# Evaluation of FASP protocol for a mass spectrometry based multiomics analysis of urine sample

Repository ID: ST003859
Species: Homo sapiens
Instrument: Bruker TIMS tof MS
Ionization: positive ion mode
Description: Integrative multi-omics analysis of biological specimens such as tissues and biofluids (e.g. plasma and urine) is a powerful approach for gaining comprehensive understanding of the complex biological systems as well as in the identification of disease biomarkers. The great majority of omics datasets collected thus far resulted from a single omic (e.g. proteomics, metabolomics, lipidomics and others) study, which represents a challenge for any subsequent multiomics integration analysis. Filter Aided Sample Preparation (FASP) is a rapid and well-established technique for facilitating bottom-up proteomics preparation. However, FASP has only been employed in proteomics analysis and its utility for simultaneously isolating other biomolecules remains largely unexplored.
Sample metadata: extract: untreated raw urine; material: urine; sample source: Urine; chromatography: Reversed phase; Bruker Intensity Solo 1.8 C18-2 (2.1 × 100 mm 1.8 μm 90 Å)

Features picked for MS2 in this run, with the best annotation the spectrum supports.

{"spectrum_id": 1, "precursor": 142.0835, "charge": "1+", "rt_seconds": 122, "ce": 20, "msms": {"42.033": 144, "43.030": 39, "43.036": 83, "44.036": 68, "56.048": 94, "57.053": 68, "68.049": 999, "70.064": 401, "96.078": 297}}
Composition C7H12NO2+; not identified further. Possibly formed in the source. Estimated probability 0.99.
Peak assignments: 70.064 C4H8N+ loss of C3H4O2; 68.049 C4H6N+ loss of C3H6O2; 56.048 C3H6N+ loss of C4H6O2; 42.033 C2H4N+ loss of C5H8O2

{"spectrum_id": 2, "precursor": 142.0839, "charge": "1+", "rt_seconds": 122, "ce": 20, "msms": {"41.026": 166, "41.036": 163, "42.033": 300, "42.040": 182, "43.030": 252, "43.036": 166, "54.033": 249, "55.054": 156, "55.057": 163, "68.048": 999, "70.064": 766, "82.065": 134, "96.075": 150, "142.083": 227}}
Composition C7H12NO2+; not identified further. Possibly formed in the source. Estimated probability 0.99.
Peak assignments: 82.065 C5H8N+ loss of C2H4O2; 70.064 C4H8N+ loss of C3H4O2; 68.048 C4H6N+ loss of C3H6O2; 55.054 C4H7+ loss of C3H5NO2; 54.033 C3H4N+ loss of C4H8O2; 42.033 C2H4N+ loss of C5H8O2

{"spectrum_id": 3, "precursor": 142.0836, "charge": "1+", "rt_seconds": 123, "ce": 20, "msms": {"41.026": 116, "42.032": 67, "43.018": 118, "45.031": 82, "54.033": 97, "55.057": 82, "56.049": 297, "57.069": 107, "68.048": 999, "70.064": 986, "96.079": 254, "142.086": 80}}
Composition C7H12NO2+; not identified further. Possibly formed in the source. Estimated probability 0.99.
Peak assignments: 142.086 C7H12NO2+ (precursor); 96.079 C6H10N+ loss of CH2O2; 70.064 C4H8N+ loss of C3H4O2; 68.048 C4H6N+ loss of C3H6O2; 57.069 C4H9+ loss of C3H3NO2; 56.049 C3H6N+ loss of C4H6O2; 54.033 C3H4N+ loss of C4H8O2; 45.031 C2H5O+ loss of C5H7NO; 43.018 C2H3O+ loss of C5H9NO; 42.032 C2H4N+ loss of C5H8O2

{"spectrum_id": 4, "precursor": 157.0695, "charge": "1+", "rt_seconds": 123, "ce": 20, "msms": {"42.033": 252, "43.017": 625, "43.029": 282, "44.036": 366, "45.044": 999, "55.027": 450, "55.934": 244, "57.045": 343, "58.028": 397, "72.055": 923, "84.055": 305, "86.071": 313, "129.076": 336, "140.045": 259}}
Ion formula probably C5H9N4O2+. Possibly formed in the source. Estimated probability 0.70.
Peak assignments: 140.045 C5H6N3O2+ loss of NH3; 129.076 C4H9N4O+ loss of CO; 86.071 C3H8N3+ loss of C2HNO2; 84.055 C3H6N3+ loss of C2H3NO2; 58.028 C2H4NO+ loss of C3H5N3O; 57.045 C2H5N2+ loss of C3H4N2O2; 55.027 C2H3N2+ loss of C3H6N2O2; 43.017 C2H3O+ loss of C3H6N4O; 42.033 C2H4N+ loss of C3H5N3O2

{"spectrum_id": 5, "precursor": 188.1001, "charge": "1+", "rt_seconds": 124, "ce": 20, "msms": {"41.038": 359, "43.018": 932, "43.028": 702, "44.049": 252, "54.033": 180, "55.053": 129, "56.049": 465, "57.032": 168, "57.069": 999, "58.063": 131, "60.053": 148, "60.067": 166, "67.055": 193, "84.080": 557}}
Ion C7H14N3O3+, likely [M+H]+ of C7H13N3O3; structure open. Estimated probability 0.92.
Ranked candidates for C7H13N3O3 [M+H]+: 6-(diaminomethylideneamino)-2-oxohexanoic acid, NC(N)=NCCCCC(=O)C(=O)O: 22%; 5-guanidino-3-methyl-2-oxopentanoic acid, CC(CCNC(=N)N)C(=O)C(=O)O: 14%; other: 64%
Peak assignments: 84.080 C5H10N+ loss of C2H4N2O3; 67.055 C5H7+ loss of C2H7N3O3; 58.063 C3H8N+ loss of C4H6N2O3; 57.069 C4H9+ loss of C3H5N3O3; 56.049 C3H6N+ loss of C4H8N2O3; 55.053 C4H7+ loss of C3H7N3O3; 54.033 C3H4N+ loss of C4H10N2O3; 44.049 C2H6N+ loss of C5H8N2O3; 43.018 C2H3O+ loss of C5H11N3O2; 41.038 C3H5+ loss of C4H9N3O3

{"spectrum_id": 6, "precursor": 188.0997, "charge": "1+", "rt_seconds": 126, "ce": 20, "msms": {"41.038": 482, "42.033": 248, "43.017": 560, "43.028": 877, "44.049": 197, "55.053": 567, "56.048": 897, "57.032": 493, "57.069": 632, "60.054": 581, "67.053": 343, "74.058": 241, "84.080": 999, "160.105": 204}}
Ion C7H14N3O3+, likely [M+H]+ of C7H13N3O3; structure open. Estimated probability 0.92.
Ranked candidates for C7H13N3O3 [M+H]+: 6-(diaminomethylideneamino)-2-oxohexanoic acid, NC(N)=NCCCCC(=O)C(=O)O: 22%; 5-guanidino-3-methyl-2-oxopentanoic acid, CC(CCNC(=N)N)C(=O)C(=O)O: 14%; other: 64%
Peak assignments: 160.105 C6H14N3O2+ loss of CO; 84.080 C5H10N+ loss of C2H4N2O3; 74.058 C3H8NO+ loss of C4H6N2O2; 67.053 C5H7+ loss of C2H7N3O3; 57.069 C4H9+ loss of C3H5N3O3; 57.032 C3H5O+ loss of C4H9N3O2; 56.048 C3H6N+ loss of C4H8N2O3; 55.053 C4H7+ loss of C3H7N3O3; 44.049 C2H6N+ loss of C5H8N2O3; 43.017 C2H3O+ loss of C5H11N3O2; 42.033 C2H4N+ loss of C5H10N2O3; 41.038 C3H5+ loss of C4H9N3O3

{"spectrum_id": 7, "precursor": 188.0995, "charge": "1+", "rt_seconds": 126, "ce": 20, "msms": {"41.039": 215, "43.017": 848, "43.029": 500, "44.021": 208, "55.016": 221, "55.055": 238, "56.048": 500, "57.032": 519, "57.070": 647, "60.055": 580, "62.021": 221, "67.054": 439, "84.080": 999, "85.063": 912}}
Ion C7H14N3O3+, likely [M+H]+ of C7H13N3O3; structure open. Estimated probability 0.91.
Ranked candidates for C7H13N3O3 [M+H]+: 6-(diaminomethylideneamino)-2-oxohexanoic acid, NC(N)=NCCCCC(=O)C(=O)O: 22%; 5-guanidino-3-methyl-2-oxopentanoic acid, CC(CCNC(=N)N)C(=O)C(=O)O: 14%; other: 64%
Peak assignments: 84.080 C5H10N+ loss of C2H4N2O3; 67.054 C5H7+ loss of C2H7N3O3; 57.070 C4H9+ loss of C3H5N3O3; 57.032 C3H5O+ loss of C4H9N3O2; 56.048 C3H6N+ loss of C4H8N2O3; 55.055 C4H7+ loss of C3H7N3O3; 55.016 C3H3O+ loss of C4H11N3O2; 43.017 C2H3O+ loss of C5H11N3O2; 41.039 C3H5+ loss of C4H9N3O3

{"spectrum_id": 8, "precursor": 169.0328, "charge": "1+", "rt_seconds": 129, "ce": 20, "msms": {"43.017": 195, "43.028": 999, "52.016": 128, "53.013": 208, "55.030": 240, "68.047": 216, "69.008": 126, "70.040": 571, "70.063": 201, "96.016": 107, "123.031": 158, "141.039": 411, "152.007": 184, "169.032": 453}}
Composition C5H5N4O3+; not identified further. Estimated probability 1.00.
Peak assignments: 141.039 C4H5N4O2+ loss of CO; 123.031 C4H3N4O+ loss of CH2O2; 69.008 C2HN2O+ loss of C3H4N2O2; 55.030 C2H3N2+ loss of C3H2N2O3; 53.013 C2HN2+ loss of C3H4N2O3; 52.016 C3H2N+ loss of C2H3N3O3; 43.017 C2H3O+ loss of C3H2N4O2

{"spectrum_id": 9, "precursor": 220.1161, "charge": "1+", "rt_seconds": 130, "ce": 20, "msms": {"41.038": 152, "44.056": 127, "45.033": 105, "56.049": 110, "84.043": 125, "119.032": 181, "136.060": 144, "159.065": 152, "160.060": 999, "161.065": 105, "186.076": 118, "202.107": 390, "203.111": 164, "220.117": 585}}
Ion C10H14N5O+, likely [M+H]+ of C10H13N5O; structure open. Class: Imidazopyrimidines. Estimated probability 0.93.
Ranked candidates for C10H13N5O [M+H]+: Zeatin, CC(=CCNc1nc[nH]c2ncnc1-2)CO: 43%; 1-(6-amino-7H-purin-2-yl)-3-methylbut-2-en-1-ol, CC(C)=CC(O)c1nc(N)c2[nH]cnc2n1: 10%; C=C(C)C(O)CNc1ncnc2nc[nH]c12 (in silico): 4%; CC(C)C1Nc2c3ncnc-3ncn2C1O (in silico): 3%; other: 40%
Peak assignments: 220.117 C10H14N5O+ (precursor); 202.107 C10H12N5+ loss of H2O; 186.076 C9H8N5+ loss of CH6O; 160.060 C7H6N5+ loss of C3H8O; 159.065 C8H7N4+ loss of C2H7NO; 136.060 C5H6N5+ loss of C5H8O; 84.043 C4H6NO+ loss of C6H8N4; 56.049 C3H6N+ loss of C7H8N4O; 45.033 C2H5O+ loss of C8H9N5; 41.038 C3H5+ loss of C7H9N5O

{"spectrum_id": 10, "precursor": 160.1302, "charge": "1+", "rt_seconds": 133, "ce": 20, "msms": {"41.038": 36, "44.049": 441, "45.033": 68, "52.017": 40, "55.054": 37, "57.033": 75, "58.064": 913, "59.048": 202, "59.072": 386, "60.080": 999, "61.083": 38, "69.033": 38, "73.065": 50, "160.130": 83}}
Composition C8H18NO2+; not identified further. Class: Carboxylic acids and derivatives. Estimated probability 1.00.
Peak assignments: 73.065 C4H9O+ loss of C4H9NO; 60.080 C3H10N+ loss of C5H8O2; 59.048 C3H7O+ loss of C5H11NO; 58.064 C3H8N+ loss of C5H10O2; 57.033 C3H5O+ loss of C5H13NO; 45.033 C2H5O+ loss of C6H13NO; 44.049 C2H6N+ loss of C6H12O2

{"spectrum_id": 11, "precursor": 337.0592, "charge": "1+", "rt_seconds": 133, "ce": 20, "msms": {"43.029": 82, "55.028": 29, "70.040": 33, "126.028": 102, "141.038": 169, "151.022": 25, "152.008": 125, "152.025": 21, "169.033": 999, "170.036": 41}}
Composition C10H9N8O6+; not identified further. Estimated probability 0.96.

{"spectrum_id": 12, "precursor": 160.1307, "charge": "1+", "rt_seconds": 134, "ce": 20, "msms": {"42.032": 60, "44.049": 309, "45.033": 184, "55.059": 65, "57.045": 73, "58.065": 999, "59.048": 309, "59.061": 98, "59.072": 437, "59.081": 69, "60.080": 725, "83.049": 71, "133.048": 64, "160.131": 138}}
Composition C8H18NO2+; not identified further. Class: Carboxylic acids and derivatives. Estimated probability 1.00.
Peak assignments: 160.131 C8H18NO2+ (precursor); 83.049 C5H7O+ loss of C3H11NO; 60.080 C3H10N+ loss of C5H8O2; 59.048 C3H7O+ loss of C5H11NO; 58.065 C3H8N+ loss of C5H10O2; 45.033 C2H5O+ loss of C6H13NO; 44.049 C2H6N+ loss of C6H12O2; 42.032 C2H4N+ loss of C6H14O2

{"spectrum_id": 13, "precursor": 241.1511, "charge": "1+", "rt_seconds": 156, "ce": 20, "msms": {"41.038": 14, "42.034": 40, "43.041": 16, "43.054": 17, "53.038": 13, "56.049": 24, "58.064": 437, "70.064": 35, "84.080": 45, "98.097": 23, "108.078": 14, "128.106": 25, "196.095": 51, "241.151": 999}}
Composition C12H21N2O3+; not identified further. Class: Carboxylic acids and derivatives. Estimated probability 1.00.
Ranked candidates: N,N-dimethyl-prolyl-proline, C[N+]1(C)CCCC1C(=O)N1CCCC1C(=O)O as [M]+: 30%; CN(C)CCC=CC(=O)N1CCCC1C(=O)O as [M+H]+ (in silico): 3%; other: 67%
Peak assignments: 241.151 C12H21N2O3+ (precursor); 196.095 C10H14NO3+ loss of C2H7N; 128.106 C7H14NO+ loss of C5H7NO2; 98.097 C6H12N+ loss of C6H9NO3; 84.080 C5H10N+ loss of C7H11NO3; 70.064 C4H8N+ loss of C8H13NO3; 58.064 C3H8N+ loss of C9H13NO3; 56.049 C3H6N+ loss of C9H15NO3; 42.034 C2H4N+ loss of C10H17NO3

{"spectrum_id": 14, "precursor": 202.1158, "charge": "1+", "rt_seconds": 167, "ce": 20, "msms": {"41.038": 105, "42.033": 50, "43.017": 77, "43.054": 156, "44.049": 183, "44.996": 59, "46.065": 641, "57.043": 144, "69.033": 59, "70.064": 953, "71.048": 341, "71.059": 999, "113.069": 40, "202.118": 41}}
Ion C8H16N3O3+, likely [M+H]+ of C8H15N3O3; structure open. Class: Carboxylic acids and derivatives. Estimated probability 0.97.
Ranked candidates for C8H15N3O3 [M+H]+: 2-Oxo-5-(3,3-dimethylguanidine-1-yl)pentanoic acid, CN(C)C(N)=NCCCC(=O)C(=O)O: 34%; 5-(3,3'-dimethylguanidino)-2-oxopentanoate, CN=C(NC)NCCCC(=O)C(=O)O: 26%; CN(C)NC=NCCCC(=O)C(=O)O: 5%; other: 35%
Peak assignments: 202.118 C8H16N3O3+ (precursor); 113.069 C5H9N2O+ loss of C3H7NO2; 71.059 C3H7N2+ loss of C5H9NO3; 71.048 C4H7O+ loss of C4H9N3O2; 70.064 C4H8N+ loss of C4H8N2O3; 69.033 C4H5O+ loss of C4H11N3O2; 57.043 C2H5N2+ loss of C6H11NO3; 46.065 C2H8N+ loss of C6H8N2O3; 44.996 CHO2+ loss of C7H15N3O; 44.049 C2H6N+ loss of C6H10N2O3; 43.054 C3H7+ loss of C5H9N3O3; 43.017 C2H3O+ loss of C6H13N3O2; 42.033 C2H4N+ loss of C6H12N2O3; 41.038 C3H5+ loss of C5H11N3O3

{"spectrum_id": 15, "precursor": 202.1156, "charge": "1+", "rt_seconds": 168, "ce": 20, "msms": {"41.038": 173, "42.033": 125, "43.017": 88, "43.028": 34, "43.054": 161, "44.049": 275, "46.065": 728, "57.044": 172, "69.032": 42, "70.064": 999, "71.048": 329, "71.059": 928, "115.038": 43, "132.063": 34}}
Ion C8H16N3O3+, likely [M+H]+ of C8H15N3O3; structure open. Class: Carboxylic acids and derivatives. Estimated probability 0.97.
Ranked candidates for C8H15N3O3 [M+H]+: 2-Oxo-5-(3,3-dimethylguanidine-1-yl)pentanoic acid, CN(C)C(N)=NCCCC(=O)C(=O)O: 34%; 5-(3,3'-dimethylguanidino)-2-oxopentanoate, CN=C(NC)NCCCC(=O)C(=O)O: 26%; CN(C)NC=NCCCC(=O)C(=O)O: 5%; other: 35%
Peak assignments: 115.038 C5H7O3+ loss of C3H9N3; 71.059 C3H7N2+ loss of C5H9NO3; 71.048 C4H7O+ loss of C4H9N3O2; 70.064 C4H8N+ loss of C4H8N2O3; 57.044 C2H5N2+ loss of C6H11NO3; 46.065 C2H8N+ loss of C6H8N2O3; 44.049 C2H6N+ loss of C6H10N2O3; 43.054 C3H7+ loss of C5H9N3O3; 43.017 C2H3O+ loss of C6H13N3O2; 42.033 C2H4N+ loss of C6H12N2O3; 41.038 C3H5+ loss of C5H11N3O3

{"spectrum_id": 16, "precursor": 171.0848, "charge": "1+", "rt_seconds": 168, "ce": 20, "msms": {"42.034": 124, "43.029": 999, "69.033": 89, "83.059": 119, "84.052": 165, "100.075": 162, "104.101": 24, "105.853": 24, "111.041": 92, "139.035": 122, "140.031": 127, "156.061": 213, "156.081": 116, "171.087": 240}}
Composition C6H11N4O2+; not identified further. Class: Diazines. Estimated probability 0.99.
Peak assignments: 171.087 C6H11N4O2+ (precursor); 100.075 C5H10NO+ loss of CHN3O; 83.059 C4H7N2+ loss of C2H4N2O2; 69.033 C4H5O+ loss of C2H6N4O; 42.034 C2H4N+ loss of C4H7N3O2

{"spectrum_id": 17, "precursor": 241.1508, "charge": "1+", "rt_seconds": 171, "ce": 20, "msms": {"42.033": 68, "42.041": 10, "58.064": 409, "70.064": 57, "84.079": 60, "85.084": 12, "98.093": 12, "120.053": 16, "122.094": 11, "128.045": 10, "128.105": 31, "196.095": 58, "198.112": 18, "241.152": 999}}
Composition C12H21N2O3+; not identified further. Class: Carboxylic acids and derivatives. Estimated probability 1.00.
Ranked candidates: N,N-dimethyl-prolyl-proline, C[N+]1(C)CCCC1C(=O)N1CCCC1C(=O)O as [M]+: 30%; CN(C)CCC=CC(=O)N1CCCC1C(=O)O as [M+H]+ (in silico): 3%; other: 67%
Peak assignments: 241.152 C12H21N2O3+ (precursor); 198.112 C10H16NO3+ loss of C2H5N; 196.095 C10H14NO3+ loss of C2H7N; 128.105 C7H14NO+ loss of C5H7NO2; 84.079 C5H10N+ loss of C7H11NO3; 70.064 C4H8N+ loss of C8H13NO3; 58.064 C3H8N+ loss of C9H13NO3; 42.033 C2H4N+ loss of C10H17NO3

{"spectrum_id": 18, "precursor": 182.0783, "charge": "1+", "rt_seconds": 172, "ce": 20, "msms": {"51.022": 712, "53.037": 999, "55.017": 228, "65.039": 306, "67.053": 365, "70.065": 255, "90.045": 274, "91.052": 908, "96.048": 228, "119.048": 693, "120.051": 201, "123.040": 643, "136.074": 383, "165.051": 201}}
Ion C9H12NO3+, likely [M+H]+ of C9H11NO3; structure open. Class: Carboxylic acids and derivatives. Estimated probability 0.96.
Ranked candidates for C9H11NO3 [M+H]+: Tyrosine, NC(Cc1ccc(O)cc1)C(=O)O: 35%; other: 65%
Peak assignments: 136.074 C8H10NO+ loss of CH2O2; 119.048 C8H7O+ loss of CH5NO2; 70.065 C4H8N+ loss of C5H4O3; 67.053 C5H7+ loss of C4H5NO3; 65.039 C5H5+ loss of C4H7NO3; 55.017 C3H3O+ loss of C6H9NO2; 53.037 C4H5+ loss of C5H7NO3; 51.022 C4H3+ loss of C5H9NO3

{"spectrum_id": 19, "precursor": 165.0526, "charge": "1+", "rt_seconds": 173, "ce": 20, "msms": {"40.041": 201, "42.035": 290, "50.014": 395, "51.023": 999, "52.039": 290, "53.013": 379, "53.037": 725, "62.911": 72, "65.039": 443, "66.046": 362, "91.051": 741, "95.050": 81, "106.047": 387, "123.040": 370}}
Composition C9H9O3+; not identified further. Estimated probability 0.96.
Peak assignments: 95.050 C6H7O+ loss of C3H2O2; 65.039 C5H5+ loss of C4H4O3; 53.037 C4H5+ loss of C5H4O3; 51.023 C4H3+ loss of C5H6O3

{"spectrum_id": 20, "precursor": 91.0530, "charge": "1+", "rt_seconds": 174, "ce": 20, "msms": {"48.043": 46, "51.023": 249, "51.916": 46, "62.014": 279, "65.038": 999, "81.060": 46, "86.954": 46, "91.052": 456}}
Composition C7H7+; not identified further. Estimated probability 0.98.
Peak assignments: 91.052 C7H7+ (precursor); 65.038 C5H5+ loss of C2H2; 51.023 C4H3+ loss of C3H4

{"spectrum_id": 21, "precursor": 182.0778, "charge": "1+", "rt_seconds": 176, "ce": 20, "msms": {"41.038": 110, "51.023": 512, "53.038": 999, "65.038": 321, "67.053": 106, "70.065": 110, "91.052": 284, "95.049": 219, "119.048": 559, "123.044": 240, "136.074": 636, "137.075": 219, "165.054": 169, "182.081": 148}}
Ion C9H12NO3+, likely [M+H]+ of C9H11NO3; structure open. Class: Carboxylic acids and derivatives. Estimated probability 0.96.
Ranked candidates for C9H11NO3 [M+H]+: Tyrosine, NC(Cc1ccc(O)cc1)C(=O)O: 35%; other: 65%
Peak assignments: 182.081 C9H12NO3+ (precursor); 165.054 C9H9O3+ loss of NH3; 136.074 C8H10NO+ loss of CH2O2; 123.044 C7H7O2+ loss of C2H5NO; 119.048 C8H7O+ loss of CH5NO2; 95.049 C6H7O+ loss of C3H5NO2; 91.052 C7H7+ loss of C2H5NO3; 70.065 C4H8N+ loss of C5H4O3; 67.053 C5H7+ loss of C4H5NO3; 65.038 C5H5+ loss of C4H7NO3; 53.038 C4H5+ loss of C5H7NO3; 51.023 C4H3+ loss of C5H9NO3; 41.038 C3H5+ loss of C6H7NO3

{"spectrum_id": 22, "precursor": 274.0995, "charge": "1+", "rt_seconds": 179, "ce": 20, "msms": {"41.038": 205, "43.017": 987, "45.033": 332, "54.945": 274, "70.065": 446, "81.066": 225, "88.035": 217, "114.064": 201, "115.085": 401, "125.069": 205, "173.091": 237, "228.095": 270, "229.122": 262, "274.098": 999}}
Best formula C14H15N3OS as [M+H]+; not identified further.
Peak assignments: 274.098 C14H16N3OS+ (precursor); 125.069 C6H9N2O+ loss of C8H7NS; 115.085 C5H11N2O+ loss of C9H5NS; 114.064 C4H8N3O+ loss of C10H8S; 70.065 C4H8N+; 45.033 C2H5O+; 43.017 C2H3O+; 41.038 C3H5+

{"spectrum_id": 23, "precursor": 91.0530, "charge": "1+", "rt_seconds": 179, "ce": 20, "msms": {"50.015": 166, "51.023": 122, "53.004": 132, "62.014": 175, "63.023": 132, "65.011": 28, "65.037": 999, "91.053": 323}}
Composition C7H7+; not identified further. Estimated probability 0.98.
Peak assignments: 91.053 C7H7+ (precursor); 65.037 C5H5+ loss of C2H2; 63.023 C5H3+ loss of C2H4; 51.023 C4H3+ loss of C3H4

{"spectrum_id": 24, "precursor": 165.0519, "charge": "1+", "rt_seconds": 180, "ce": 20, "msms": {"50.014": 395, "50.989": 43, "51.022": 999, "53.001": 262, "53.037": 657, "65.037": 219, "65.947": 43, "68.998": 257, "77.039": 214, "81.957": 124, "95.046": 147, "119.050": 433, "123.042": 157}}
Composition C9H9O3+; not identified further. Estimated probability 1.00.
Peak assignments: 123.042 C7H7O2+ loss of C2H2O; 119.050 C8H7O+ loss of CH2O2; 77.039 C6H5+ loss of C3H4O3; 68.998 C3HO2+ loss of C6H8O; 65.037 C5H5+ loss of C4H4O3; 53.037 C4H5+ loss of C5H4O3; 53.001 C3HO+ loss of C6H8O2; 51.022 C4H3+ loss of C5H6O3

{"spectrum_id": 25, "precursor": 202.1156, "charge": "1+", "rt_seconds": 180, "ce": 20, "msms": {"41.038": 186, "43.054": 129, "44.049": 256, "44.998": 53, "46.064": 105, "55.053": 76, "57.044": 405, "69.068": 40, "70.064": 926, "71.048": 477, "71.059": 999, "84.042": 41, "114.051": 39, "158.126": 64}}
Ion C8H16N3O3+, likely [M+H]+ of C8H15N3O3; structure open. Class: Carboxylic acids and derivatives. Estimated probability 0.97.
Ranked candidates for C8H15N3O3 [M+H]+: 2-Oxo-5-(3,3-dimethylguanidine-1-yl)pentanoic acid, CN(C)C(N)=NCCCC(=O)C(=O)O: 35%; 5-(3,3'-dimethylguanidino)-2-oxopentanoate, CN=C(NC)NCCCC(=O)C(=O)O: 26%; CN(C)NC=NCCCC(=O)C(=O)O: 5%; other: 34%
Peak assignments: 158.126 C7H16N3O+ loss of CO2; 84.042 C4H6NO+ loss of C4H10N2O2; 71.059 C3H7N2+ loss of C5H9NO3; 71.048 C4H7O+ loss of C4H9N3O2; 70.064 C4H8N+ loss of C4H8N2O3; 57.044 C2H5N2+ loss of C6H11NO3; 55.053 C4H7+ loss of C4H9N3O3; 46.064 C2H8N+ loss of C6H8N2O3; 44.998 CHO2+ loss of C7H15N3O; 44.049 C2H6N+ loss of C6H10N2O3; 43.054 C3H7+ loss of C5H9N3O3; 41.038 C3H5+ loss of C5H11N3O3

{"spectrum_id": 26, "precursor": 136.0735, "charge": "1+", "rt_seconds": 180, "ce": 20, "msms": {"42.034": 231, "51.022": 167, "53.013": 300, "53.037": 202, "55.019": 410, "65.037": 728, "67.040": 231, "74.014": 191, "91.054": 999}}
Composition C8H10NO+; not identified further. Estimated probability 1.00.
Peak assignments: 91.054 C7H7+ loss of CH3NO; 65.037 C5H5+ loss of C3H5NO; 55.019 C3H3O+ loss of C5H7N; 53.037 C4H5+ loss of C4H5NO; 51.022 C4H3+ loss of C4H7NO; 42.034 C2H4N+ loss of C6H6O

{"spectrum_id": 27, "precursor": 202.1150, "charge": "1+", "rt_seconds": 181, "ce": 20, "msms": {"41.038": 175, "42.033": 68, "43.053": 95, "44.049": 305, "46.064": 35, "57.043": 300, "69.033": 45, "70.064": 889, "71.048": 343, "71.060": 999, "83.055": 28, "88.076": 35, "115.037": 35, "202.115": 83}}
Ion C8H16N3O3+, likely [M+H]+ of C8H15N3O3; structure open. Class: Carboxylic acids and derivatives. Estimated probability 0.98.
Ranked candidates for C8H15N3O3 [M+H]+: 2-Oxo-5-(3,3-dimethylguanidine-1-yl)pentanoic acid, CN(C)C(N)=NCCCC(=O)C(=O)O: 35%; 5-(3,3'-dimethylguanidino)-2-oxopentanoate, CN=C(NC)NCCCC(=O)C(=O)O: 26%; CN(C)NC=NCCCC(=O)C(=O)O: 5%; other: 34%
Peak assignments: 202.115 C8H16N3O3+ (precursor); 71.060 C3H7N2+ loss of C5H9NO3; 71.048 C4H7O+ loss of C4H9N3O2; 70.064 C4H8N+ loss of C4H8N2O3; 69.033 C4H5O+ loss of C4H11N3O2; 57.043 C2H5N2+ loss of C6H11NO3; 44.049 C2H6N+ loss of C6H10N2O3; 43.053 C3H7+ loss of C5H9N3O3; 42.033 C2H4N+ loss of C6H12N2O3; 41.038 C3H5+ loss of C5H11N3O3

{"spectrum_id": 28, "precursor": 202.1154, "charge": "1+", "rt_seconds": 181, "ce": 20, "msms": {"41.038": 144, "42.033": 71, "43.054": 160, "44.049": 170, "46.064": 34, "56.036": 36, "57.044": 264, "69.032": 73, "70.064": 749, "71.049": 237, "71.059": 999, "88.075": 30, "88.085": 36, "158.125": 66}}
Ion C8H16N3O3+, likely [M+H]+ of C8H15N3O3; structure open. Class: Carboxylic acids and derivatives. Estimated probability 0.98.
Ranked candidates for C8H15N3O3 [M+H]+: 2-Oxo-5-(3,3-dimethylguanidine-1-yl)pentanoic acid, CN(C)C(N)=NCCCC(=O)C(=O)O: 35%; 5-(3,3'-dimethylguanidino)-2-oxopentanoate, CN=C(NC)NCCCC(=O)C(=O)O: 26%; CN(C)NC=NCCCC(=O)C(=O)O: 5%; other: 34%
Peak assignments: 71.059 C3H7N2+ loss of C5H9NO3; 71.049 C4H7O+ loss of C4H9N3O2; 70.064 C4H8N+ loss of C4H8N2O3; 69.032 C4H5O+ loss of C4H11N3O2; 57.044 C2H5N2+ loss of C6H11NO3; 44.049 C2H6N+ loss of C6H10N2O3; 43.054 C3H7+ loss of C5H9N3O3; 42.033 C2H4N+ loss of C6H12N2O3; 41.038 C3H5+ loss of C5H11N3O3

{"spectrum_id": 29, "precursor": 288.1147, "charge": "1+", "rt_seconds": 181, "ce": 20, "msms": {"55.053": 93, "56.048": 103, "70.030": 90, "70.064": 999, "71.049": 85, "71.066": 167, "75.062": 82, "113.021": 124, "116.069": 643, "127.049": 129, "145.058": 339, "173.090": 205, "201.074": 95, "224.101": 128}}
Ion C11H18N3O6+, likely [M+H]+ of C11H17N3O6; structure open. Estimated probability 0.92.
Ranked candidates for C11H17N3O6 [M+H]+: Asp-Gly-Pro, NC(CC(=O)O)C(=O)NCC(=O)N1CCCC1C(=O)O: 22%; NC(CC(=O)NCC(=O)N1CCCC1C(=O)O)C(=O)O (in silico): 14%; other: 64%
Peak assignments: 224.101 C10H14N3O3+ loss of CH2O2 + H2O; 201.074 C9H13O5+ loss of C2H5N3O; 173.090 C7H13N2O3+ loss of C4H5NO3; 145.058 C5H9N2O3+ loss of C6H9NO3; 127.049 C5H7N2O2+ loss of C6H11NO4; 116.069 C5H10NO2+ loss of C6H8N2O4; 71.049 C4H7O+; 70.064 C4H8N+; 70.030 C3H4NO+; 56.048 C3H6N+; 55.053 C4H7+

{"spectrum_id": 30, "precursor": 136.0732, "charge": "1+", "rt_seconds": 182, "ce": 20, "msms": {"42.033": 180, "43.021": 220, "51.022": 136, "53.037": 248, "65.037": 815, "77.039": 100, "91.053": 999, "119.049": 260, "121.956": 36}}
Composition C8H10NO+; not identified further. Estimated probability 1.00.
Peak assignments: 119.049 C8H7O+ loss of NH3; 91.053 C7H7+ loss of CH3NO; 77.039 C6H5+ loss of C2H5NO; 65.037 C5H5+ loss of C3H5NO; 53.037 C4H5+ loss of C4H5NO; 51.022 C4H3+ loss of C4H7NO; 42.033 C2H4N+ loss of C6H6O

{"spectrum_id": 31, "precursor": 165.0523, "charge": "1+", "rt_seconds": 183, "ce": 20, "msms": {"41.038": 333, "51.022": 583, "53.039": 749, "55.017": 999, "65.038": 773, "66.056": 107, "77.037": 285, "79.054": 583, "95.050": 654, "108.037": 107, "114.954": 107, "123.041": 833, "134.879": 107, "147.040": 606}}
Composition C9H9O3+; not identified further. Estimated probability 0.94.
Peak assignments: 95.050 C6H7O+ loss of C3H2O2; 79.054 C6H7+ loss of C3H2O3; 77.037 C6H5+ loss of C3H4O3; 65.038 C5H5+ loss of C4H4O3; 55.017 C3H3O+ loss of C6H6O2; 53.039 C4H5+ loss of C5H4O3; 51.022 C4H3+ loss of C5H6O3; 41.038 C3H5+ loss of C6H4O3

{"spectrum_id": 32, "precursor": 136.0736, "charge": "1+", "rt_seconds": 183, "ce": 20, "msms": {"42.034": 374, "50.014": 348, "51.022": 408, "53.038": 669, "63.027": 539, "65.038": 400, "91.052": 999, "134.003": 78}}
Composition C8H10NO+; not identified further. Estimated probability 1.00.
Peak assignments: 91.052 C7H7+ loss of CH3NO; 65.038 C5H5+ loss of C3H5NO; 53.038 C4H5+ loss of C4H5NO; 51.022 C4H3+ loss of C4H7NO; 42.034 C2H4N+ loss of C6H6O

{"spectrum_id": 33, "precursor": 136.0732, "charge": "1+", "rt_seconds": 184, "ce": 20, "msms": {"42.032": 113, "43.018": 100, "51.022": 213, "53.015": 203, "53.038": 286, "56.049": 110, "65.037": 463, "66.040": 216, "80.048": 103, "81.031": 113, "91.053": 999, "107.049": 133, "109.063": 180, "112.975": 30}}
Composition C8H10NO+; not identified further. Estimated probability 1.00.
Peak assignments: 109.063 C7H9O+ loss of HCN; 107.049 C7H7O+ loss of CH3N; 91.053 C7H7+ loss of CH3NO; 80.048 C5H6N+ loss of C3H4O; 65.037 C5H5+ loss of C3H5NO; 56.049 C3H6N+ loss of C5H4O; 53.038 C4H5+ loss of C4H5NO; 51.022 C4H3+ loss of C4H7NO; 43.018 C2H3O+ loss of C6H7N; 42.032 C2H4N+ loss of C6H6O
